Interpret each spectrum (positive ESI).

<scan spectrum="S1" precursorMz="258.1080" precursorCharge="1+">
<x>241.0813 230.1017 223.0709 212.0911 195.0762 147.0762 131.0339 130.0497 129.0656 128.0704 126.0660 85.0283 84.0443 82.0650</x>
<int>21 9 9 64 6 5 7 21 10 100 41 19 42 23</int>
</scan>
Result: C10H16N3O5+; most likely C10H15N3O5 as [M+H]+. No structure assigned. Observed at 168 s.

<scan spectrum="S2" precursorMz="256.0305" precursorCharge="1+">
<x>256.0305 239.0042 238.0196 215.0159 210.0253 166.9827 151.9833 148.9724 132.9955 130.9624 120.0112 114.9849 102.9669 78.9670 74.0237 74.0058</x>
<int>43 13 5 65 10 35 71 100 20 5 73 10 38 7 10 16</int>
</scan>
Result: C7H14NO5S2+; most likely C7H13NO5S2 as [M+H]+. No structure assigned. Likely class: Carboxylic acids and derivatives. Observed at 171 s.
Chance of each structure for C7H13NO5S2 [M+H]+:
NC(CSSCC(O)CC(=O)O)C(=O)O (in silico), p=9%
NC(CSCSCC(O)C(=O)O)C(=O)O, p=7%
CC(O)(CSSCC(N)C(=O)O)C(=O)O (in silico), p=3%
other, p=81%

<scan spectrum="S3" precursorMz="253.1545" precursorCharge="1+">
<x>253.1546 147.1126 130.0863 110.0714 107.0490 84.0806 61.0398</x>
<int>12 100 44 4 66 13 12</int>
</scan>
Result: C13H21N2O3+; most likely C13H20N2O3 as [M+H]+. No structure assigned. Likely class: Carboxylic acids and derivatives. Observed at 171 s.
Chance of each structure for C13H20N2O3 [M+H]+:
2-amino-6-[(2-hydroxyphenyl)methylamino]hexanoic acid, NC(CCCCNCc1ccccc1O)C(=O)O, p=36%
6-amino-2-[(2-hydroxyphenyl)methylamino]hexanoic acid, NCCCCC(NCc1ccccc1O)C(=O)O, p=8%
NC(CCCCNCc1ccc(O)cc1)C(=O)O (in silico), p=5%
other, p=51%

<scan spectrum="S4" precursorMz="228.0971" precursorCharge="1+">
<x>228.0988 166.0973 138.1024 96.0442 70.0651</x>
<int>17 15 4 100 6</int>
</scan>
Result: Composition C9H14N3O4+; not identified further. Observed at 174 s.

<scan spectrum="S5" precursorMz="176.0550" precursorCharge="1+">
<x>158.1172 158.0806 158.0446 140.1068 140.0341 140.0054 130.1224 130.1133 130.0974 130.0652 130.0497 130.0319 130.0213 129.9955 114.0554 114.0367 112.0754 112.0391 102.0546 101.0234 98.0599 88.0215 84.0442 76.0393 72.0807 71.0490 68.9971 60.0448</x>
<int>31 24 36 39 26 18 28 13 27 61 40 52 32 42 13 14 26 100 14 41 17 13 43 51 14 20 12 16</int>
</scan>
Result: C6H10NO5+; most likely C6H9NO5 as [M+H]+. No structure assigned. Likely class: Carboxylic acids and derivatives. Observed at 175 s.
Chance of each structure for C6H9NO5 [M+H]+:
succinylglycine, O=C(O)CCC(=O)NCC(=O)O, p=13%
other, p=87%

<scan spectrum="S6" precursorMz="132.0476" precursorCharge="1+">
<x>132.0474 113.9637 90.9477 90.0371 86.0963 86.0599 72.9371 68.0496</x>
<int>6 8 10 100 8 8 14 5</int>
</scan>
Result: Composition C5H10NOS+; not identified further. Observed at 175 s.
Chance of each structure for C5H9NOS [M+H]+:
N-(2-methylsulfanylethenyl)acetamide, CSC=CNC(C)=O, p=35%
other, p=65%

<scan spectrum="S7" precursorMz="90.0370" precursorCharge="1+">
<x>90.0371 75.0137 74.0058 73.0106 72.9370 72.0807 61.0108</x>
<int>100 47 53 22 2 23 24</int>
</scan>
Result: Composition C3H8NS+; not identified further. Observed at 175 s.

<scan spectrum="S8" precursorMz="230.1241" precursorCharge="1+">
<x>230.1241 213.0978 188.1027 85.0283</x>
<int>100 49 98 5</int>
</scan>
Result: Composition C8H16N5O3+; not identified further. Observed at 177 s.

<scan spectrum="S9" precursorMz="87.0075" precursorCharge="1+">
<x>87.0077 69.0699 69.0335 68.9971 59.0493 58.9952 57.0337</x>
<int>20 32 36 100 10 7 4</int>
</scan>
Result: Composition C3H3O3+; not identified further. May be an in-source fragment. Observed at 177 s.

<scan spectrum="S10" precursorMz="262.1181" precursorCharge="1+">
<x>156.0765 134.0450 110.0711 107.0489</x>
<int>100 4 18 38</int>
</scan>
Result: C13H16N3O3+; most likely C13H15N3O3 as [M+H]+. No structure assigned. Likely class: Carboxylic acids and derivatives. Observed at 178 s.

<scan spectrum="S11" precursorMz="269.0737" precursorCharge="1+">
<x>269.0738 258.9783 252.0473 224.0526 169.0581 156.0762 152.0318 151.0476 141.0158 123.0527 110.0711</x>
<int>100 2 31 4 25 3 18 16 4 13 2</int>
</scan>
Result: C9H14N2NaO6+; most likely C9H14N2O6 as [M+Na]+. No structure assigned. Likely class: Carboxylic acids and derivatives. Another ion of the same compound would help confirm this. Observed at 178 s.

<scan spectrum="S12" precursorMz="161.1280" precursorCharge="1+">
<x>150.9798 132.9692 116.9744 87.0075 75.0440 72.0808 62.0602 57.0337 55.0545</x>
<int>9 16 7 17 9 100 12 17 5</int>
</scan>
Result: Composition C7H17N2O2+; not identified further. Likely class: Carboxylic acids and derivatives. Observed at 182 s.

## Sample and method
Species: Homo sapiens
This injection: method: LC-MS/MS positive, data-dependent MS2 setting IE2; material: urine; treatment: nonsmokers
Study: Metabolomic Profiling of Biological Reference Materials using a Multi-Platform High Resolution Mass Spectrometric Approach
